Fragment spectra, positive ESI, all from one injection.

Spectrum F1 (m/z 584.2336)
105.0701 = 100% C8H9+, 85.0288 = 69% C4H5O2+, 145.0493 = 53% C6H9O4+, 127.0390 = 29% C6H7O3+, 97.0287 = 15% C5H5O2+
163.0599 = 14% C6H11O5+, 243.1011 = 12% C15H15O3+, 91.0393 = 6% C3H7O3+, 109.0285 = 4% C6H5O2+, 61.0291 = 3%
69.0340 = 3%
Which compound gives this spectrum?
C27H38NO13+; most likely C27H34O13 as [M+NH4]+. No structure assigned. Elutes at 5.4 min.

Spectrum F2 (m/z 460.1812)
263.0912 = 100% C14H15O5+, 217.0854 = 68% C13H13O3+, 245.0806 = 41% C14H13O4+, 199.0746 = 22% C13H11O2+, 235.0967 = 17% C13H15O4+
171.0803 = 8% C12H11O+, 173.8978 = 4%
Annotation?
C20H30NO11+; most likely C20H26O11 as [M+NH4]+. No structure assigned. Elutes at 4.0 min.

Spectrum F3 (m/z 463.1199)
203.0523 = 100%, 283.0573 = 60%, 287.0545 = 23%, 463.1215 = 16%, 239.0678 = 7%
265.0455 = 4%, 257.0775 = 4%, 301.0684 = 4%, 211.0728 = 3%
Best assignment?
No confident match or formula. Elutes at 4.4 min.

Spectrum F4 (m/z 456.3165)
131.0702 = 100% C6H11O3+, 59.0498 = 47% C3H7O+, 103.0754 = 11% C5H11O2+, 117.0913 = 9% C6H13O2+, 337.8965 = 7%
189.1113 = 5%, 426.2569 = 3%
What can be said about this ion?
C21H46NO9+; most likely C21H42O9 as [M+NH4]+. No structure assigned. Likely class: Organooxygen compounds. Elutes at 6.2 min.
Chance of each structure for C21H42O9 [M+NH4]+: 15% CC(O)COC(C)COC(C)COC(C)COC(C)COC(C)COC(C)C(=O)O (in silico); 5% CC(O)COC(C)COC(C)COC(C)COC(C)COC(C)COCCC(=O)O; 80% not listed

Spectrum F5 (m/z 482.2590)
153.1272 = 100% C10H17O+, 133.0494 = 63% C5H9O4+, 115.0391 = 56% C5H7O3+, 135.1167 = 25% C10H15+, 97.0287 = 18% C5H5O2+
87.0445 = 16% C4H7O2+, 85.0288 = 9% C4H5O2+, 125.1326 = 8% C9H17+, 71.0497 = 8% C4H7O+, 107.0859 = 7% C8H11+
315.1786 = 7%, 69.0340 = 7% C4H5O+, 320.0469 = 7%, 145.0495 = 7% C6H9O4+
What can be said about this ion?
C21H40NO11+; most likely C21H36O11 as [M+NH4]+. No structure assigned. Elutes at 4.3 min.

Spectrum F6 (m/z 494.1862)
85.0289 = 100% C4H5O2+, 145.0493 = 78% C6H9O4+, 127.0389 = 50% C6H7O3+, 153.0544 = 44% C8H9O3+, 97.0290 = 23% C5H5O2+
163.0600 = 15% C6H11O5+, 69.0343 = 8% C4H5O+, 163.0390 = 8% C9H7O3+, 218.9992 = 8% C3H7O11+, 109.0288 = 7% C6H5O2+
113.1227 = 7%, 61.0291 = 6% C2H5O2+
Best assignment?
C20H32NO13+; most likely C20H28O13 as [M+NH4]+. No structure assigned. Elutes at 3.7 min.
Chance of each structure for C20H28O13 [M+NH4]+: 9% COC(=O)c1ccc(OC2OC(CO)C(O)C(O)C2OC2OC(CO)C(O)C(O)C2O)cc1; 7% COC(=O)c1ccc(OC2OC(CO)C(OC3OC(CO)C(O)C(O)C3O)C(O)C2O)cc1; 7% COC(=O)c1ccccc1OC1OC(COC2OC(CO)C(O)C(O)C2O)C(O)C(O)C1O (in silico); 4% COC(=O)c1ccccc1OC1OC(CO)C(O)C(O)C1OC1OC(CO)C(O)C(O)C1O; 3% COC(=O)c1ccccc1OC1OC(CO)C(OC2OC(CO)C(O)C(O)C2O)C(O)C1O; 70% not listed

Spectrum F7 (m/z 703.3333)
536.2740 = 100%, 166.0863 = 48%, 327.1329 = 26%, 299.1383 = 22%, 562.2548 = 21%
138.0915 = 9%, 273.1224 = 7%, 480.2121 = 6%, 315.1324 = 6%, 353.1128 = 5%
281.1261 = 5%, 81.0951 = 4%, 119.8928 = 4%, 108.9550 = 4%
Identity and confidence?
Unassigned. Elutes at 6.4 min.

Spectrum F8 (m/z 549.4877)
549.4870 = 100% C35H65O4+ (precursor), 83.0858 = 14% C6H11+, 97.1013 = 13% C7H13+, 95.0861 = 9% C7H11+, 239.2361 = 8% C16H31O+
111.1170 = 7% C8H15+, 85.1015 = 7% C6H13+, 81.0704 = 6% C6H9+, 109.1013 = 5% C8H13+, 337.7713 = 3%
123.1165 = 3% C9H15+, 125.1320 = 3% C9H17+, 257.2456 = 2%, 535.7339 = 2%
Annotation?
The ion is C35H65O4+. Elutes at 7.5 min.

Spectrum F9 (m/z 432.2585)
207.1378 = 100% C13H19O2+, 149.0960 = 18% C10H13O+, 189.1272 = 16% C13H17O+, 113.0597 = 11% C6H9O2+, 161.1324 = 10% C12H17+
95.0860 = 10% C7H11+, 123.0806 = 10% C8H11O+, 163.1115 = 8% C11H15O+, 135.1168 = 8% C10H15+, 165.1275 = 5% C11H17O+
85.0652 = 5% C5H9O+, 225.1482 = 4%, 147.1166 = 3%
Annotation?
C21H38NO8+; most likely C21H34O8 as [M+NH4]+. No structure assigned. Elutes at 3.9 min.

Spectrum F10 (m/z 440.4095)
440.4092 = 100% C27H54NO3+ (precursor), 340.3205 = 60% C21H42NO2+, 283.2626 = 17% C18H35O2+, 300.2892 = 12% C18H38NO2+, 62.0607 = 5% C2H8NO+
384.3461 = 3% C23H46NO3+, 102.0916 = 3% C5H12NO+, 123.1170 = 2%
Best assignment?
C27H54NO3+; most likely C27H53NO3 as [M+H]+. No structure assigned. Likely class: Fatty Acyls. Elutes at 7.5 min.
Chance of each structure for C27H53NO3 [M+H]+: 20% CCCCCCCCCCCCCCCC(=O)OCCN1C(C)(C)CC(O)CC1(C)C (in silico); 80% not listed

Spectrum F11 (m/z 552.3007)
175.1479 = 100% C13H19+, 211.1690 = 58% C13H23O2+, 133.1011 = 32% C10H13+, 193.1585 = 29% C13H21O+, 145.0493 = 29% C6H9O4+
85.0289 = 27% C4H5O2+, 119.0856 = 24% C9H11+, 127.0389 = 13% C6H7O3+, 163.0599 = 9% C6H11O5+, 97.0287 = 6% C5H5O2+
135.1168 = 4% C10H15+, 99.0808 = 3%
Which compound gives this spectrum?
C25H46NO12+; most likely C25H42O12 as [M+NH4]+. No structure assigned. Elutes at 4.4 min.
Chance of each structure for C25H42O12 [M+NH4]+: 11% 3-hydroxy-beta-ionol 3-[glucosyl-(1->6)-glucoside], CC1=C(C=CC(C)O)C(C)(C)CC(OC2OC(COC3OC(CO)C(O)C(O)C3O)C(O)C(O)C2O)C1; 89% not listed

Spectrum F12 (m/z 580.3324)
109.1013 = 100% C8H13+, 203.1792 = 92% C15H23+, 147.1165 = 58% C11H15+, 95.0859 = 48% C7H11+, 135.1168 = 48% C10H15+
145.0495 = 46% C6H9O4+, 85.0287 = 42% C4H5O2+, 93.0702 = 41% C7H9+, 107.0857 = 34% C8H11+, 121.1012 = 27% C9H13+
81.0703 = 25% C6H9+, 105.0702 = 25% C8H9+, 119.0856 = 24% C9H11+, 133.1014 = 21% C10H13+
Which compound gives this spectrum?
C27H50NO12+; most likely C27H46O12 as [M+NH4]+. No structure assigned. Likely class: Prenol lipids. Elutes at 5.1 min.

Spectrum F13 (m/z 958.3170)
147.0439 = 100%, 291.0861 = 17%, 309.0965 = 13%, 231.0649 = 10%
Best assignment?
Unassigned. Elutes at 4.8 min.

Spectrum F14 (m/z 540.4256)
340.3204 = 100% C21H42NO2+, 540.4249 = 50% C31H58NO6+ (precursor), 123.1168 = 23% C9H15+, 283.2625 = 17% C18H35O2+, 102.0916 = 5% C5H12NO+
81.0703 = 4%, 366.3355 = 4%, 300.2908 = 3%
Best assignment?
The ion is C31H58NO6+. Likely class: Fatty Acyls. Elutes at 7.6 min.

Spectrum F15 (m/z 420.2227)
81.0704 = 100% C6H9+, 137.1323 = 41% C10H17+, 95.0858 = 17% C7H11+, 127.0389 = 13% C6H7O3+, 105.0185 = 12% C3H5O4+
145.0494 = 11% C6H9O4+, 85.0289 = 8% C4H5O2+, 231.0495 = 5% C9H11O7+, 97.0287 = 5% C5H5O2+
What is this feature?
C19H34NO9+; most likely C19H30O9 as [M+NH4]+. No structure assigned. Elutes at 6.2 min.
Chance of each structure for C19H30O9 [M+NH4]+: 44% C=CC(C)(CCC=C(C)C)OC1OC(COC(=O)CC(=O)O)C(O)C(O)C1O; 33% CC(C)=CCCC(C)=CCOC1OC(COC(=O)CC(=O)O)C(O)C(O)C1O; 23% not listed

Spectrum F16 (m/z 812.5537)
313.2733 = 100% C19H37O3+, 551.5006 = 36%, 184.0728 = 34%, 539.2856 = 11%, 337.7756 = 8%
313.2382 = 8% C18H33O4+, 239.2363 = 8% C16H31O+, 745.7414 = 5%, 465.2483 = 4%, 767.9445 = 4%
81.0706 = 4% C6H9+, 343.2596 = 4%, 97.1017 = 4%, 191.9334 = 4%
What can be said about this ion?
Fragments are those of a sulfoquinovosyldiacylglycerol. Mass fits SQDG 16:0_16:0, C41H78O12S, as [M+NH4]+. Elutes at 7.4 min.

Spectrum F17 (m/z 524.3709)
184.0731 = 100% C5H15NO4P+, 104.1072 = 81% C5H14NO+, 524.3703 = 34% C26H55NO7P+ (precursor), 506.3618 = 10% C26H53NO6P+, 86.0969 = 7% C5H12N+
341.3071 = 3%
Identity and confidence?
Fragments are those of a lysophosphatidylcholine. Mass fits LPC 18:0, C26H54NO7P, as [M+H]+. Elutes at 7.3 min.

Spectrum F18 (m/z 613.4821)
613.4819 = 100% C39H65O5+ (precursor), 335.2571 = 23% C21H35O3+, 95.0857 = 19% C7H11+, 261.2203 = 17% C18H29O+, 81.0704 = 15% C6H9+
337.2732 = 15% C21H37O3+, 109.1015 = 13% C8H13+, 121.1011 = 12% C9H13+, 147.1170 = 12% C11H15+, 595.4727 = 11% C39H63O4+
123.1168 = 11% C9H15+, 67.0549 = 10% C5H7+, 259.2060 = 9% C18H27O+, 135.1168 = 9% C10H15+
Which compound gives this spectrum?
C39H65O5+; most likely C39H64O5 as [M+H]+. No structure assigned. Likely class: Glycerolipids. Elutes at 7.8 min.

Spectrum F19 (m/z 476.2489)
175.1479 = 100% C13H19+, 133.1011 = 45% C10H13+, 119.0856 = 27% C9H11+, 193.1585 = 27% C13H21O+, 211.1690 = 23% C13H23O2+
127.0388 = 9% C6H7O3+, 85.0288 = 7% C4H5O2+, 105.0185 = 7% C3H5O4+, 145.0491 = 6% C6H9O4+, 135.1167 = 5% C10H15+
99.0807 = 4%, 95.0858 = 3%, 231.0499 = 3%, 97.0287 = 3%
Identity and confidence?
C22H38NO10+; most likely C22H34O10 as [M+NH4]+. No structure assigned. Elutes at 5.2 min.
Chance of each structure for C22H34O10 [M+NH4]+: 38% CC1=CC(=O)CC(C)(C)C1CCC(C)OC1OC(COC(=O)CC(=O)O)C(O)C(O)C1O; 4% CC(=O)CCC1=C(C)CC(OC2OC(COC(=O)CC(=O)O)C(O)C(O)C2O)CC1(C)C (in silico); 58% not listed

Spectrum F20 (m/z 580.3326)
85.0289 = 100% C4H5O2+, 145.0494 = 58% C6H9O4+, 127.0390 = 46% C6H7O3+, 203.1793 = 42% C15H23+, 95.0861 = 34% C7H11+
97.0287 = 31% C5H5O2+, 109.1013 = 28% C8H13+, 147.1165 = 24% C11H15+, 221.1897 = 20% C15H25O+, 81.0704 = 18% C6H9+
121.1011 = 16% C9H13+, 239.2003 = 15% C15H27O2+, 107.0857 = 14% C8H11+, 337.9133 = 14%
What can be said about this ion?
C27H50NO12+; most likely C27H46O12 as [M+NH4]+. No structure assigned. Elutes at 6.3 min.

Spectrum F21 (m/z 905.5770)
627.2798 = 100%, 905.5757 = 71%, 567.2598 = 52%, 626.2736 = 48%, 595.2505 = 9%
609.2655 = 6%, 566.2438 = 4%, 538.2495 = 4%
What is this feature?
Not annotated. Elutes at 8.1 min.

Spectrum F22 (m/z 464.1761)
153.0546 = 100% C8H9O3+, 115.0389 = 54% C5H7O3+, 97.0287 = 45% C5H5O2+, 73.0289 = 40% C3H5O2+, 85.0289 = 27% C4H5O2+
145.0496 = 21% C6H9O4+, 133.0495 = 18% C5H9O4+, 57.0342 = 12% C3H5O+, 127.0394 = 11% C6H7O3+, 69.0343 = 10% C4H5O+
348.6833 = 7%, 210.8451 = 6%, 269.9638 = 6%, 121.0290 = 5% C7H5O2+
What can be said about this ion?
[M+NH4]+ of Gaultherin (C19H26O12); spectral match. C(OC1OCC(O)C(O)C1O)C1OC(Oc2ccccc2C(=O)OC)C(O)C(O)C1O Stereochemistry is not determined. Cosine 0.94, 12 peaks. Elutes at 4.0 min.

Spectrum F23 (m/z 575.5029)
575.5023 = 100% C37H67O4+ (precursor), 95.0858 = 38% C7H11+, 81.0704 = 34% C6H9+, 83.0859 = 28% C6H11+, 57.0706 = 25% C4H9+
69.0705 = 24% C5H9+, 67.0548 = 23% C5H7+, 97.1015 = 23% C7H13+, 71.0861 = 22% C5H11+, 109.1015 = 22% C8H13+
85.1016 = 13% C6H13+, 123.1169 = 13% C9H15+, 111.1169 = 9% C8H15+, 135.1164 = 8% C10H15+
Best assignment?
C37H67O4+; most likely C37H68O5 as [M+H-H2O]+. No structure assigned. Likely class: Glycerolipids. Elutes at 7.7 min.

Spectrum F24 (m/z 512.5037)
512.5031 = 100% C32H66NO3+ (precursor), 256.2629 = 41% C16H34NO+, 283.2626 = 32% C18H35O2+, 228.2317 = 4% C14H30NO+, 311.2934 = 2% C20H39O2+
274.2735 = 2% C16H36NO2+, 88.0758 = 2%
Best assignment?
The ion is C32H66NO3+. Elutes at 8.2 min.

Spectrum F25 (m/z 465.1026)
303.0495 = 100% C15H11O7+, 319.0444 = 72% C15H11O8+, 85.0288 = 29% C4H5O2+, 135.1166 = 21% C10H15+, 71.0496 = 18% C4H7O+
133.0495 = 16% C5H9O4+, 107.0859 = 16% C8H11+, 93.0703 = 12% C7H9+, 115.0391 = 9% C5H7O3+, 129.0547 = 7% C6H9O3+
97.0285 = 5% C5H5O2+, 69.0340 = 5% C4H5O+, 153.1265 = 5%, 411.3758 = 4%
Identity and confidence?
The ion is C21H21O12+. Likely class: Flavonoids. Elutes at 4.1 min.

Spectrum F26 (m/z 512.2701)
135.1167 = 100% C10H15+, 145.0493 = 78% C6H9O4+, 107.0858 = 70% C8H11+, 85.0289 = 58% C4H5O2+, 93.0704 = 48% C7H9+
163.0601 = 36% C6H11O5+, 127.0390 = 30% C6H7O3+, 153.1268 = 25% C10H17O+, 97.0288 = 16% C5H5O2+, 325.1129 = 13% C12H21O10+
95.0861 = 12% C7H11+, 507.2653 = 5%, 79.0548 = 5% C6H7+, 148.0159 = 4%
Identity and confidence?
C22H42NO12+; most likely C22H38O12 as [M+NH4]+. No structure assigned. Elutes at 4.0 min.

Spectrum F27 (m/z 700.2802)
175.0751 = 100% C11H11O2+, 137.0595 = 47% C8H9O2+, 235.0961 = 35% C13H15O4+, 205.0856 = 31% C12H13O3+, 187.0748 = 22% C12H11O2+
341.1373 = 10% C20H21O5+, 323.1273 = 10% C20H19O4+, 189.0908 = 8% C12H13O2+, 271.0971 = 6% C16H15O4+, 291.1014 = 5% C19H15O3+
217.0856 = 5% C13H13O3+, 85.0290 = 4% C4H5O2+, 311.1283 = 3% C19H19O4+, 263.1071 = 3%
Which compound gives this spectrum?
Putatively Pinoresinol diglucoside (C32H42O16, [M+NH4]+): COc1cc(C2OCC3C(c4ccc(OC5OC(CO)C(O)C(O)C5O)c(OC)c4)OCC23)ccc1OC1OC(CO)C(O)C(O)C1O Regioisomers cannot be ruled out by MS2. Elutes at 3.8 min.

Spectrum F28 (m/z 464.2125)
145.0494 = 100% C6H9O4+, 85.0289 = 83% C4H5O2+, 127.0390 = 40% C6H7O3+, 163.0599 = 34% C6H11O5+, 97.0287 = 18% C5H5O2+
91.0393 = 7% C3H7O3+, 109.0286 = 5% C6H5O2+, 105.0701 = 5% C8H9+, 285.1323 = 4% C14H21O6+, 69.0341 = 3%
What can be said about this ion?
C20H34NO11+; most likely C20H30O11 as [M+NH4]+. No structure assigned. Likely class: Organooxygen compounds. Elutes at 3.9 min.
Chance of each structure for C20H30O11 [M+NH4]+: 13% OCC1OC(OCC2OC(OCCc3ccccc3)C(O)C(O)C2O)C(O)C(O)C1O; 7% Phenethyl sophoroside, OCC1OC(OC2C(OCCc3ccccc3)OC(CO)C(O)C2O)C(O)C(O)C1O; 80% not listed

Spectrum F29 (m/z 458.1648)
233.0804 = 100% C13H13O4+, 215.0699 = 86% C13H11O3+, 261.0753 = 49% C14H13O5+, 187.0750 = 24% C12H11O2+, 251.0909 = 21% C13H15O5+
279.0858 = 21% C14H15O6+, 163.0387 = 10% C9H7O3+, 159.0802 = 8% C11H11O+, 243.0647 = 7% C14H11O4+, 164.0421 = 6%
Which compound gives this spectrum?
C20H28NO11+; most likely C20H24O11 as [M+NH4]+. No structure assigned. Elutes at 4.4 min.

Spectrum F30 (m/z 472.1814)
233.0805 = 100% C13H13O4+, 215.0700 = 73% C13H11O3+, 275.0909 = 31% C15H15O5+, 187.0751 = 22% C12H11O2+, 251.0910 = 21% C13H15O5+
247.0961 = 17% C14H15O4+, 293.1016 = 16% C15H17O6+, 261.0755 = 15% C14H13O5+, 265.1066 = 10% C14H17O5+, 159.0803 = 5% C11H11O+
243.0644 = 5% C14H11O4+, 257.0800 = 3%
Annotation?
C21H30NO11+; most likely C21H26O11 as [M+NH4]+. No structure assigned. Elutes at 5.1 min.

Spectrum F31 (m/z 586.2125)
91.0546 = 100% C7H7+, 85.0288 = 12% C4H5O2+, 97.0287 = 11% C5H5O2+, 145.0494 = 9% C6H9O4+, 127.0390 = 6% C6H7O3+
245.0800 = 6% C14H13O4+
Which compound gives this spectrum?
C26H36NO14+; most likely C26H32O14 as [M+NH4]+. No structure assigned. Elutes at 5.2 min.

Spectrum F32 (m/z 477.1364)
297.0729 = 100% C15H14NaO5+, 203.0523 = 72% C6H12NaO6+, 477.1347 = 15% C21H26NaO11+ (precursor), 315.0827 = 8% C15H16NaO6+, 283.0580 = 5% C14H12NaO5+
287.0884 = 5% C14H16NaO5+, 275.0891 = 4% C13H16NaO5+, 257.0785 = 4%
Which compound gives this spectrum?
C21H26NaO11+; most likely C21H26O11 as [M+Na]+. No structure assigned. Elutes at 5.1 min.

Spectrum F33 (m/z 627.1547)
319.0444 = 100% C15H11O8+, 303.0495 = 34% C15H11O7+, 85.0289 = 14% C4H5O2+, 71.0497 = 7% C4H7O+, 129.0546 = 4% C6H9O3+
Identity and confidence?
The ion is C27H31O17+. Likely class: Flavonoids. Elutes at 4.1 min.

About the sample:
Species: Asplenium musifolium
Instrument: Orbitrap Fusion
Setting: botanical garden, adult live plants
Material: flower
Study: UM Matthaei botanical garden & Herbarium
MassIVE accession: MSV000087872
